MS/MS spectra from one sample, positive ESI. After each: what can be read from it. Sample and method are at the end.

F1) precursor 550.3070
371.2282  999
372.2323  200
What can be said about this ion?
C22H48NO14+; most likely C22H44O14 as [M+NH4]+. No structure assigned. (p = 0.93). It comes off at 35.5 min. Collision energy 35.
Possible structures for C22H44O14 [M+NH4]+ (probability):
  OCCOCCOCCOCCOCCOCCOCCOCCOC1OC(CO)C(O)C(O)C1O (in silico) 0.20
  none of these 0.80
Assigned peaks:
  371.2282 C16H35O9+

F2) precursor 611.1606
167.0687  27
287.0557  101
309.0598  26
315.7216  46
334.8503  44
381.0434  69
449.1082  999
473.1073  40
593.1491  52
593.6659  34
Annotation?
Ion formula C27H31O16+; adduct and structure open. (p = 0.99). It comes off at 36.4 min. Collision energy 35.
Assigned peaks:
  287.0557 C15H11O6+
  449.1082 C21H21O11+
  593.1491 C27H29O15+

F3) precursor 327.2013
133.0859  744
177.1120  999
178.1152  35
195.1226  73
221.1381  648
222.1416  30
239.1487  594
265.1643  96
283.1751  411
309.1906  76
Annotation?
Ion formula C14H31O8+; adduct and structure open. Class: Organooxygen compounds. (p = 0.99). It comes off at 36.8 min. Collision energy 35.
Assigned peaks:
  133.0859 C6H13O3+
  177.1120 C8H17O4+
  195.1226 C8H19O5+
  221.1381 C10H21O5+
  239.1487 C10H23O6+
  265.1643 C12H25O6+
  283.1751 C12H27O7+
  309.1906 C14H29O7+

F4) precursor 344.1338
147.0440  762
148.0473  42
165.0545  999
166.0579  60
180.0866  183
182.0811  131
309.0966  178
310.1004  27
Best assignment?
C15H22NO8+; most likely C15H18O8 as [M+NH4]+. No structure assigned. (p = 0.96). It comes off at 37.1 min. Collision energy 35.
Possible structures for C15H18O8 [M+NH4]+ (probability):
  O=C(O)C=Cc1ccc(OC2OC(CO)C(O)C(O)C2O)cc1 0.30
  Coumaroyl Hexoside, O=C(C=Cc1ccc(O)cc1)OC1OC(CO)C(O)C(O)C1O 0.08
  O=C(O)C=Cc1ccccc1OC1OC(CO)C(O)C(O)C1O 0.05
  none of these 0.57
Assigned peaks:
  147.0440 C9H7O2+
  165.0545 C9H9O3+
  180.0866 C6H14NO5+
  182.0811 C9H12NO3+
  309.0966 C15H17O7+

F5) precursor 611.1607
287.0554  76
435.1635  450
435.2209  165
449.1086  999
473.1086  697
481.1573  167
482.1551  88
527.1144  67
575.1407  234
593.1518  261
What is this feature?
Ion formula C27H31O16+; adduct and structure open. (p = 0.99). It comes off at 37.3 min. Collision energy 35.
Assigned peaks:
  287.0554 C15H11O6+
  435.1635 C22H27O9+
  449.1086 C21H21O11+
  473.1086 C23H21O11+
  575.1407 C27H27O14+
  593.1518 C27H29O15+

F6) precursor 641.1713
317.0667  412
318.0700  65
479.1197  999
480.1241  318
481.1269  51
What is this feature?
Isorhamnetin-3,7-di-O-glucoside, C28H32O17, [M+H]+, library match (level 2). SMILES COc1cc(-c2oc3cc(OC4OC(CO)C(O)C(O)C4O)cc(O)c3c(=O)c2OC2OC(CO)C(O)C(O)C2O)ccc1O A positional isomer or stereoisomer could give the same spectrum. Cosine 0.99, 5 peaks. It comes off at 37.4 min. Collision energy 35.
Assigned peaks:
  317.0667 C16H13O7+
  479.1197 C22H23O12+

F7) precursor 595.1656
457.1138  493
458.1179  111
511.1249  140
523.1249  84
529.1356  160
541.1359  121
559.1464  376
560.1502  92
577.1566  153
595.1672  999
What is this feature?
Ion formula C27H31O15+; adduct and structure open. (p = 1.00). It comes off at 37.6 min. Collision energy 35.
Assigned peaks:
  457.1138 C23H21O10+
  511.1249 C26H23O11+
  523.1249 C27H23O11+
  529.1356 C26H25O12+
  541.1359 C27H25O12+
  559.1464 C27H27O13+
  577.1566 C27H29O14+
  595.1672 C27H31O15+ precursor

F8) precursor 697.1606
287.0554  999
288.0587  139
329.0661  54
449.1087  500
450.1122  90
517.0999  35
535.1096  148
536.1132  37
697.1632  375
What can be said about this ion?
C30H33O19+; most likely C30H32O19 as [M+H]+. No structure assigned. Class: Flavonoids. (p = 0.85). It comes off at 38.4 min. Collision energy 35.
Assigned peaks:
  287.0554 C15H11O6+
  329.0661 C17H13O7+
  449.1087 C21H21O11+
  535.1096 C24H23O14+
  697.1632 C30H33O19+ precursor

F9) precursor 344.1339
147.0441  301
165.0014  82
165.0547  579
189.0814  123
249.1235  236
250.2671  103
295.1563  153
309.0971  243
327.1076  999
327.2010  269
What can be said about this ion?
Ion formula C15H22NO8+; adduct and structure open. (p = 0.94). It comes off at 38.7 min. Collision energy 35.
Possible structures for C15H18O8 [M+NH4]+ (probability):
  Coumaroyl Hexoside, O=C(C=Cc1ccc(O)cc1)OC1OC(CO)C(O)C(O)C1O 0.10
  none of these 0.90
Assigned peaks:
  147.0441 C9H7O2+
  165.0547 C9H9O3+
  309.0971 C15H17O7+
  327.1076 C15H19O8+

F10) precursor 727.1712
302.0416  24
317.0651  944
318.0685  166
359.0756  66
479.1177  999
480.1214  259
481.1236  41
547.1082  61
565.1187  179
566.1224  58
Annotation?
C31H35O20+; most likely C31H34O20 as [M+H]+. No structure assigned. (p = 0.94). It comes off at 38.9 min. Collision energy 35.
Possible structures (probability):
  COc1cc(-c2oc3cc(OC4OC(CO)C(O)C(O)C4O)cc(O)c3c(=O)c2OC2OC(COC(=O)CC(=O)O)C(O)C(O)C2O)ccc1O as [M+H]+ (in silico) 0.09
  COc1cc(-c2[o+]c3cc(O)cc(OC4OC(COC(=O)CC(=O)O)C(O)C(O)C4O)c3cc2OC2OC(CO)C(O)C(O)C2O)cc(O)c1O as [M]+ 0.04
  none of these 0.87
Assigned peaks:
  317.0651 C16H13O7+
  359.0756 C18H15O8+
  479.1177 C22H23O12+
  547.1082 C25H23O14+
  565.1187 C25H25O15+

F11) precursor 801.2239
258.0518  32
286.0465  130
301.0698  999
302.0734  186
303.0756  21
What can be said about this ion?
C38H41O19+; most likely C38H41O19 as [M]+. No structure assigned. Class: Flavonoids. (p = 0.94). It comes off at 39.2 min. Collision energy 35.
Possible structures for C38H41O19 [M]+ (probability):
  COc1cc(C=CC(=O)OCC2OC(Oc3cc4c(OC5OC(CO)C(O)C(O)C5O)cc(O)cc4[o+]c3-c3ccc(O)c(OC)c3)C(O)C(O)C2O)ccc1O (in silico) 0.08
  COc1cc(C=CC(=O)OCC2OC(OCC3OC(Oc4cc5c(O)cc(O)cc5[o+]c4-c4ccc(O)c(OC)c4)C(O)C(O)C3O)C(O)C(O)C2O)ccc1O (in silico) 0.03
  none of these 0.89
Assigned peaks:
  286.0465 C15H10O6+•
  301.0698 C16H13O6+

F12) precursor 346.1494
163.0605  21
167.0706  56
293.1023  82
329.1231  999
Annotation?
Best ion formula, uncertain: C15H24NO8+. (p = 0.85). It comes off at 39.6 min. Collision energy 35.
Assigned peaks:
  167.0706 C9H11O3+
  293.1023 C15H17O6+
  329.1231 C15H21O8+

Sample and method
Listed for the study as a whole: Petroselinum crispum, blank sample
Mass spectrometer: LTQ-FT (Thermo Fisher Scientific)
This injection: tissue: shoot; treatment: greenhouse grown, 34S labeled; organism: Petroselinum crispum
Data set: LC-MS analysis of parsley
